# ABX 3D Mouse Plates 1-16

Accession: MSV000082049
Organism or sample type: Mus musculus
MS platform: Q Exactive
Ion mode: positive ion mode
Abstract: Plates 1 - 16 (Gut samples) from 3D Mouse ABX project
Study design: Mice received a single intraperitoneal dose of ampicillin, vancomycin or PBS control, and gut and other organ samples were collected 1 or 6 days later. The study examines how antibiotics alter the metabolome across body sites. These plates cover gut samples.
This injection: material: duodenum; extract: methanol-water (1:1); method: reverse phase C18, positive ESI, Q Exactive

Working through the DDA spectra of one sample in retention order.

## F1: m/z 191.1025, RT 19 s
56.0500 (116) C3H6N+; 60.0449 (85) C2H6NO+; 70.0654 (92) C4H8N+; 72.0811 (155) C4H10N+; 73.0844 (99); 74.0603 (1000) C3H8NO+; 83.0605 (31); 84.0446 (310) C4H6NO+; 84.0809 (241) C5H10N+; 86.0966 (85) C5H12N+; 87.0554 (33); 88.0216 (55); 88.0394 (35); 90.0551 (66) C3H8NO2+; 102.0549 (46) C4H8NO2+; 104.0706 (88) C4H10NO2+; 110.0236 (35); 110.0714 (210); 118.0863 (42) C5H12NO2+; 119.0900 (55); 120.0657 (192) C4H10NO3+; 130.0500 (42) C5H8NO3+; 143.0815 (35); 156.0770 (199); 173.0922 (45) C7H13N2O3+; 186.9680 (37); 191.1028 (40) C7H15N2O4+ (precursor)
Assignment: Ion C7H15N2O4+, likely [M+H]+ of C7H14N2O4; structure open.

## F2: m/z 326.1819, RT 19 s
70.0655 (36) C4H8N+; 72.0811 (33) C4H10N+; 84.0809 (31) C5H10N+; 86.0966 (79) C5H12N+; 110.0714 (1000) C5H8N3+; 122.0713 (65); 136.0757 (35) C8H10NO+; 138.0663 (60) C6H8N3O+; 143.1180 (51) C7H15N2O+; 150.0664 (41) C7H8N3O+; 156.0770 (336) C6H10N3O2+; 166.0613 (43) C7H8N3O2+; 167.0930 (86) C7H11N4O+; 178.0612 (100); 178.1339 (73) C10H16N3+; 181.1086 (35); 195.0878 (196) C8H11N4O2+; 209.1036 (73); 213.0985 (39) C8H13N4O3+; 223.1556 (182) C11H19N4O+; 251.1504 (171) C12H19N4O2+; 291.1444 (38); 326.1824 (161) C14H24N5O4+ (precursor)
Assignment: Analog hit: Histidinyl-Isoleucine | CCC(C)C(NC(=O)C(N)Cc1c[nH]cn1)C(=O)O | [M+H]+ | delta +57.0215 | +C2H3NO. Ion C14H24N5O4+, neutral C14H23N5O4. Most simply a glycine residue added, position undetermined. The link is tentative.

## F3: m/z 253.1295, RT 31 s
70.0655 (570) C4H8N+; 84.0810 (64) C5H10N+; 86.0966 (164) C5H12N+; 110.0714 (734) C5H8N3+; 116.0708 (37); 120.0810 (166) C8H10N+; 129.1024 (53); 136.0759 (115) C8H10NO+; 138.0663 (35); 156.0770 (1000) C6H10N3O2+; 162.1028 (37); 166.0613 (66) C7H8N3O2+; 207.1248 (34); 235.1194 (502) C11H15N4O2+; 253.1299 (159) C11H17N4O3+ (precursor)
Assignment: The ion is C11H17N4O3+. Likely class: Carboxylic acids and derivatives.

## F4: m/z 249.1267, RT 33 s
55.0548 (37) C4H7+; 56.0500 (333) C3H6N+; 61.0111 (94) C2H5S+; 70.0655 (79) C4H8N+; 72.0811 (616) C4H10N+ valine immonium; 74.0604 (74) C3H8NO+; 84.0446 (40) C4H6NO+; 84.0809 (63) C5H10N+; 86.0966 (152) C5H12N+; 104.0529 (1000) C4H10NS+ from *C(N)CCSC; 110.0714 (73); 118.0864 (40) C5H12NO2+ from *NC(C(=O)O)C(C)C; 120.0808 (45) C8H10N+; 150.0585 (127); 155.1178 (40) C8H15N2O+; 156.0770 (47); 158.1002 (32) C8H16NS+; 201.1235 (108) C9H17N2O3+; 203.1212 (38) C9H19N2OS+; 249.1266 (78) C10H21N2O3S+ (precursor)
Assignment: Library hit: met-val; C10H20N2O3S; [M+H]+; CSCCC(N)C(=O)NC(C(=O)O)C(C)C. Isomers are not excluded.

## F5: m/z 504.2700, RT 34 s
70.0655 (418) C4H8N+; 72.0811 (550) C4H10N+; 74.0604 (102) C3H8NO+; 84.0446 (401) C4H6NO+; 84.0810 (815) C5H10N+; 86.0966 (1000) C5H12N+; 87.0555 (127) C3H7N2O+; 101.0711 (173) C4H9N2O+; 102.0551 (395) C4H8NO2+; 110.0714 (138) C5H8N3+; 118.0863 (88) C5H12NO2+; 129.0660 (110) C5H9N2O2+; 129.1023 (533); 130.0500 (122) C5H8NO3+; 143.0817 (86) C6H11N2O2+; 143.1179 (86) C7H15N2O+; 147.0767 (143) C5H11N2O3+; 148.0606 (104) C5H10NO4+; 155.0818 (84) C7H11N2O2+; 157.1337 (86) C8H17N2O+; 173.0921 (81) C7H13N2O3+; 183.1131 (171) C9H15N2O2+; 185.1652 (82) C10H21N2O+; 187.0717 (124) C7H11N2O4+; 187.1080 (97) C8H15N2O3+; 197.1289 (103) C10H17N2O2+; 200.1395 (115) C9H18N3O2+; 201.0878 (116) C8H13N2O4+; 201.1231 (109) C9H17N2O3+; 215.1393 (89) C10H19N2O3+; 217.1187 (195) C9H17N2O4+; 229.1182 (163) C10H17N2O4+; 241.0821 (141) C10H13N2O5+; 245.0771 (118) C9H13N2O6+; 259.0921 (87) C10H15N2O6+; 504.2655 (156) C21H38N5O9+ (precursor)
Assignment: The ion is C21H38N5O9+.

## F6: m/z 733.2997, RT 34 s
70.0654 (66) C4H8N+; 84.0446 (296) C4H6NO+; 84.0810 (175) C5H10N+; 86.0966 (621) C5H12N+; 87.0554 (329) C3H7N2O+; 88.0395 (231) C3H6NO2+; 102.0551 (624) C4H8NO2+; 129.1024 (116); 130.0503 (133) C5H8NO3+; 133.0609 (542) C4H9N2O3+; 167.0452 (73) C7H7N2O3+; 184.0717 (198) C7H10N3O3+; 185.0562 (192) C7H9N2O4+; 195.0403 (88) C8H7N2O4+; 197.1289 (153) C10H17N2O2+; 202.0822 (222) C7H12N3O4+; 212.0677 (103); 213.0508 (300) C8H9N2O5+; 215.1396 (169) C10H19N2O3+; 217.0822 (110) C8H13N2O5+; 229.1185 (74) C10H17N2O4+; 230.0776 (1000) C8H12N3O5+; 241.0823 (260) C10H13N2O5+; 243.1345 (82) C11H19N2O4+; 245.0770 (170) C9H13N2O6+; 246.1454 (155) C10H20N3O4+; 259.0924 (264) C10H15N2O6+; 300.0822 (80); 324.0851 (100) C14H10N7O3+; 341.1101 (63); 342.0933 (114); 359.1202 (423); 374.1208 (88); 470.1529 (74); 471.1370 (63); 488.1630 (275)
Assignment: Ion C28H45N8O15+, likely [M+H]+ of C28H44N8O15; structure open.

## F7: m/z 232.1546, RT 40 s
60.0813 (37); 69.0703 (39); 70.0655 (94) C4H8N+; 72.0811 (284) C4H10N+; 74.0604 (89) C3H8NO+; 85.0286 (358) C4H5O2+; 86.0966 (1000) C5H12N+; 87.0999 (100); 132.1021 (40) C6H14NO2+; 173.0810 (47) C8H13O4+; 232.1550 (105) C11H22NO4+ (precursor)
Assignment: The ion is C11H22NO4+.

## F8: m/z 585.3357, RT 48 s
60.0449 (81) C2H6NO+; 60.0561 (133); 70.0655 (1000) C4H8N+; 72.0811 (132) C4H10N+; 84.0445 (61) C4H6NO+; 84.0810 (258) C5H10N+; 86.0967 (241) C5H12N+; 101.0713 (57) C4H9N2O+; 110.0714 (144) C5H8N3+; 112.0871 (362) C5H10N3+; 115.0868 (90) C5H11N2O+; 127.0867 (60) C6H11N2O+; 129.1024 (175); 140.0821 (79) C6H10N3O+; 155.0817 (83) C7H11N2O2+; 157.1085 (136) C6H13N4O+; 169.1341 (126) C9H17N2O+; 185.0920 (55) C8H13N2O3+; 187.1076 (55) C8H15N2O3+; 196.1447 (73) C10H18N3O+; 197.1286 (31); 211.1558 (537) C10H19N4O+; 215.1399 (130) C10H19N2O3+; 228.1819 (153) C10H22N5O+; 239.1511 (55) C11H19N4O2+; 240.1349 (60) C11H18N3O3+; 244.1658 (35); 255.1938 (65) C11H23N6O+; 256.1775 (103) C11H22N5O2+; 282.1926 (139); 299.2191 (239) C13H27N6O2+; 312.1556 (61) C14H22N3O5+; 354.1769 (133) C15H24N5O5+; 371.2043 (989) C15H27N6O5+; 372.2079 (66); 585.3358 (443) C25H45N8O8+ (precursor)
Assignment: Ion C25H45N8O8+, likely [M+H]+ of C25H44N8O8; structure open.
Possible structures for C25H44N8O8 [M+H]+ (probability): CC(C)C(NC(=O)C1CCCN1C(=O)C(CC(=O)O)NC(=O)C(NC(=O)C(N)CCCNC(=N)N)C(C)C)C(=O)O (in silico) 0.16; not listed 0.84

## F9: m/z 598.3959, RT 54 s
70.0655 (703) C4H8N+; 72.0813 (77) C4H10N+; 84.0446 (436) C4H6NO+; 84.0810 (340) C5H10N+; 86.0966 (855) C5H12N+; 91.9310 (50); 101.0711 (1000) C4H9N2O+; 102.0550 (51) C4H8NO2+; 110.0714 (444) C5H8N3+; 120.0807 (132) C8H10N+; 127.9969 (32); 129.1025 (414); 130.0493 (37); 130.0867 (159) C6H12NO2+; 140.0679 (39); 146.8093 (31); 147.0766 (42) C5H11N2O3+; 147.1128 (210) C6H15N2O2+; 156.0769 (423) C6H10N3O2+; 171.0747 (37); 187.1078 (43) C8H15N2O3+; 199.1811 (340) C11H23N2O+; 208.1086 (55) C10H14N3O2+; 226.1555 (264) C11H20N3O2+; 227.1760 (141) C12H23N2O2+; 242.1497 (40); 244.1659 (674) C11H22N3O3+; 310.1721 (63) C10H24N5O6+; 312.1553 (47) C14H22N3O5+; 330.2558 (37); 348.1750 (32); 354.2145 (151) C16H28N5O4+; 355.1991 (143) C16H27N4O5+; 372.2264 (41); 598.3911 (291) C28H52N7O7+ (precursor)
Assignment: Ion C28H52N7O7+, likely [M+H]+ of C28H51N7O7; structure open.

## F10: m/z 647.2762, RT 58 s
70.0655 (489) C4H8N+; 72.0812 (515) C4H10N+; 74.0607 (74) C3H8NO+; 75.0554 (76) C2H7N2O+; 84.0447 (677) C4H6NO+; 84.0812 (136) C5H10N+; 86.0967 (996) C5H12N+; 87.0559 (98) C3H7N2O+; 101.0710 (1000) C4H9N2O+; 102.0549 (298) C4H8NO2+; 129.0659 (134) C5H9N2O2+; 129.1027 (347); 130.0500 (323) C5H8NO3+; 130.0653 (315) C9H8N+; 147.0764 (267) C5H11N2O3+; 159.0917 (515) C10H11N2+; 169.0607 (91) C7H9N2O3+; 170.0608 (295) C11H8NO+; 173.0923 (79) C7H13N2O3+; 183.1132 (87) C9H15N2O2+; 186.0877 (134) C7H12N3O3+; 195.0756 (93); 202.0835 (90); 212.1029 (81) C9H14N3O3+; 215.1395 (111) C10H19N2O3+; 216.0995 (90) C9H10N7+; 227.0822 (83) C13H11N2O2+; 240.0984 (302) C10H14N3O4+; 241.0827 (384); 244.1104 (106) C15H16O3+•; 258.1082 (338) C10H16N3O5+; 259.0918 (76); 372.1717 (120); 374.6591 (77); 453.9106 (74); 540.3211 (73)
Assignment: Ion C28H39N8O10+, likely [M+H]+ of C28H38N8O10; structure open. Likely class: Polypeptides.

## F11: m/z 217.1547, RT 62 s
56.0500 (33) C3H6N+; 70.0655 (172) C4H8N+; 72.0812 (161) C4H10N+; 84.0446 (33); 86.0966 (1000) C5H12N+; 104.0530 (43); 104.0708 (57) C4H10NO2+; 120.0809 (30) C8H10N+; 124.1124 (63); 169.1338 (94); 172.1163 (44)
Assignment: Level 3: related to the [M+H]+ ion of H-Leu-Ile-OH, CCC(C)C(NC(=O)C(N)CC(C)C)C(=O)O, with -C2H4 (-28.0313 Da). Formula C10H20N2O3, [M+H]+. The formula is firmer than the structure.

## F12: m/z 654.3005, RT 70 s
70.0655 (321) C4H8N+; 72.0811 (55) C4H10N+; 74.0601 (49) C3H8NO+; 84.0449 (141) C4H6NO+; 86.0965 (789) C5H12N+; 102.0551 (265) C4H8NO2+; 120.0659 (386) C4H10NO3+; 120.0809 (167) C8H10N+; 129.1020 (61); 136.0759 (1000) C8H10NO+; 154.0338 (39); 187.1074 (173) C8H15N2O3+; 207.0611 (43) C6H11N2O6+; 213.0877 (179) C9H13N2O4+; 231.0977 (197) C9H15N2O5+; 241.0825 (160) C10H13N2O5+; 249.1602 (641) C14H21N2O2+; 259.0931 (168) C10H15N2O6+; 277.1549 (273) C15H21N2O3+; 284.1608 (270) C13H22N3O4+; 293.1139 (83) C14H17N2O5+; 330.7052 (50); 342.1309 (99) C14H20N3O7+; 360.1422 (51); 406.1983 (53) C20H28N3O6+; 435.3750 (41); 487.4359 (41)
Assignment: Ion C29H44N5O12+, likely [M+H]+ of C29H43N5O12; structure open. Likely class: Polypeptides.
Possible structures for C29H43N5O12 [M+H]+ (probability): CC(C)CC(N)C(=O)NC(Cc1ccc(O)cc1)C(=O)NC(CCC(=O)O)C(=O)NC(CCC(=O)O)C(=O)NC(C(=O)O)C(C)O (in silico) 0.16; not listed 0.84

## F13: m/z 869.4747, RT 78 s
53.9450 (45); 59.0119 (43); 70.0655 (1000) C4H8N+; 73.0173 (52); 84.0810 (73) C5H10N+; 116.0700 (61) C5H10NO2+; 129.1022 (110); 147.1123 (76) C6H15N2O2+; 169.0974 (114) C8H13N2O2+; 183.1495 (342) C10H19N2O+; 193.2216 (53); 203.1016 (105); 211.1440 (187) C11H19N2O2+; 231.0986 (354); 244.1659 (319) C11H22N3O3+; 302.1324 (63); 325.1877 (231); 341.1839 (62); 463.0729 (57); 605.7039 (77)
Assignment: Ion C38H65N10O13+, likely [M+H]+ of C38H64N10O13; structure open.
Possible structures for C38H64N10O13 [M+H]+ (probability): CC(C)CC(NC(=O)C1CCCN1C(=O)C(C)NC(=O)C(CCC(=O)O)NC(=O)C(N)C(C)O)C(=O)NC(CC(N)=O)C(=O)N1CCCC1C(=O)NC(CCCCN)C(=O)O 0.18; CCC(C)C(NC(=O)C1CCCN1C(=O)C(C)NC(=O)C(CCC(=O)O)NC(=O)C(N)C(C)O)C(=O)NC(CC(N)=O)C(=O)N1CCCC1C(=O)NC(CCCCN)C(=O)O (in silico) 0.03; not listed 0.79

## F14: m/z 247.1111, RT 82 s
56.0499 (40) C3H6N+; 60.0813 (85) C3H10N+; 70.0655 (226) C4H8N+; 72.0811 (522) C4H10N+; 84.0446 (58) C4H6NO+; 84.0810 (544) C5H10N+; 85.0109 (207) C4H5S+; 85.0286 (1000) C4H5O2+; 85.0843 (45); 86.0318 (64); 86.0966 (434) C5H12N+; 87.1000 (77); 88.0216 (35); 102.0373 (663) C4H8NS+; 104.0529 (35); 116.0707 (41) C5H10NO2+; 118.0864 (238) C5H12NO2+; 120.0809 (415) C8H10N+; 129.1024 (118); 132.1023 (34); 144.1021 (134) C7H14NO2+; 147.1129 (73) C6H15N2O2+; 158.0637 (195) C7H12NOS+; 187.0963 (114); 201.1061 (180) C9H17N2OS+; 219.1503 (34); 229.1545 (60); 247.1110 (287) C10H19N2O3S+ (precursor)
Assignment: Ion C10H19N2O3S+, likely [M+H]+ of C10H18N2O3S; structure open. Likely class: Carboxylic acids and derivatives.

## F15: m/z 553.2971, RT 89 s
70.0655 (271) C4H8N+; 72.0812 (130) C4H10N+; 84.0447 (48) C4H6NO+; 84.0811 (164) C5H10N+; 85.0476 (33); 86.0965 (189) C5H12N+; 102.0552 (36) C4H8NO2+; 110.0715 (203) C5H8N3+; 120.0809 (181) C8H10N+; 128.0341 (29) C5H6NO3+; 129.1026 (115); 130.0498 (33) C5H8NO3+; 135.0695 (29); 136.0759 (59) C8H10NO+; 152.0324 (75) C5H7NNaO3+; 156.0774 (170) C6H10N3O2+; 169.0581 (37) C5H10N2NaO3+; 183.9872 (29); 241.1158 (57); 273.0906 (31) C19H13O2+; 308.1945 (51); 310.1737 (50); 335.2025 (91) C10H28N6NaO5+; 354.2004 (133); 379.2325 (254); 381.2114 (72); 407.2271 (72); 425.2390 (299); 508.2744 (117) C22H39N5NaO7+; 516.3881 (30); 536.2685 (35) C23H39N5NaO8+; 553.2961 (1000) C23H42N6NaO8+ (precursor)
Assignment: Ion C23H42N6NaO8+, likely [M+Na]+ of C23H42N6O8; structure open.

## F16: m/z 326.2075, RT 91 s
70.0655 (1000) C4H8N+; 72.0811 (145) C4H10N+; 84.0446 (106) C4H6NO+; 84.0810 (154) C5H10N+; 86.0967 (279) C5H12N+; 98.0603 (41) C5H8NO+; 102.0550 (47) C4H8NO2+; 110.0715 (230) C5H8N3+; 116.0711 (38); 120.0809 (141) C8H10N+; 126.0550 (74) C6H8NO2+; 129.1023 (108); 136.0759 (94) C8H10NO+; 143.1180 (39); 156.0769 (188) C6H10N3O2+; 183.1496 (97) C10H19N2O+; 195.0880 (45); 211.1447 (35); 229.1551 (513) C11H21N2O3+; 326.2082 (221) C16H28N3O4+ (precursor)
Assignment: Ion C16H28N3O4+, likely [M+H]+ of C16H27N3O4; structure open.
Possible structures for C16H27N3O4 [M+H]+ (probability): Pro-Ile-Pro, CCC(C)C(NC(=O)C1CCCN1)C(=O)N1CCCC1C(=O)O 0.14; Ile-Pro-Pro, CCC(C)C(N)C(=O)N1CCCC1C(=O)N1CCCC1C(=O)O 0.08; Pro-Leu-Pro, CC(C)CC(NC(=O)C1CCCN1)C(=O)N1CCCC1C(=O)O 0.07; not listed 0.71

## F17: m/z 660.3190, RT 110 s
70.0655 (354) C4H8N+; 72.0811 (166) C4H10N+; 83.0606 (39); 84.0445 (163) C4H6NO+; 86.0966 (1000) C5H12N+; 101.0712 (108) C4H9N2O+; 102.0550 (397) C4H8NO2+; 110.0713 (45) C5H8N3+; 129.0663 (45) C5H9N2O2+; 129.1028 (93); 130.0501 (54) C5H8NO3+; 154.0972 (212) C7H12N3O+; 155.0820 (269) C7H11N2O2+; 172.1084 (126) C7H14N3O2+; 182.0930 (262) C8H12N3O2+; 183.0766 (221) C8H11N2O3+; 183.1489 (51) C10H19N2O+; 197.1285 (159) C10H17N2O2+; 200.1032 (272) C8H14N3O3+; 200.1397 (39); 201.0873 (299) C8H13N2O4+; 201.1247 (35); 203.1030 (42) C8H15N2O4+; 215.1398 (46) C10H19N2O3+; 243.1343 (141) C11H19N2O4+; 283.1399 (39); 311.1348 (148); 312.1179 (62); 329.1455 (329)
Assignment: The ion is C27H46N7O12+.

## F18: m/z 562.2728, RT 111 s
70.0656 (361) C4H8N+; 72.0812 (860) C4H10N+; 74.0604 (470) C3H8NO+; 84.0445 (398) C4H6NO+; 86.0966 (948) C5H12N+; 88.0395 (131) C3H6NO2+; 101.0711 (187) C4H9N2O+; 102.0550 (603) C4H8NO2+; 110.0714 (175) C5H8N3+; 129.1022 (128); 130.0654 (174) C9H8N+; 132.1021 (263) C6H14NO2+; 145.0972 (209) C6H13N2O2+; 155.0821 (254) C7H11N2O2+; 159.0770 (161) C6H11N2O3+; 159.0920 (369) C10H11N2+; 167.0820 (124) C8H11N2O2+; 168.0663 (158) C8H10NO3+; 173.0924 (701) C7H13N2O3+; 185.0927 (222) C8H13N2O3+; 187.0712 (143) C7H11N2O4+; 187.1079 (132) C8H15N2O3+; 195.0765 (165) C9H11N2O3+; 197.1288 (324) C10H17N2O2+; 201.0871 (729) C8H13N2O4+; 201.1231 (162) C9H17N2O3+; 203.1032 (643) C8H15N2O4+; 213.0871 (295) C9H13N2O4+; 231.0979 (1000) C9H15N2O5+; 243.1340 (535) C11H19N2O4+; 273.1343 (329); 284.1252 (228) C12H18N3O5+; 301.1302 (152) C15H17N4O3+; 302.1347 (246) C12H20N3O6+; 362.1925 (175) C15H28N3O7+; 413.1693 (204)
Assignment: Ion C23H40N5O11+, likely [M+H]+ of C23H39N5O11; structure open.
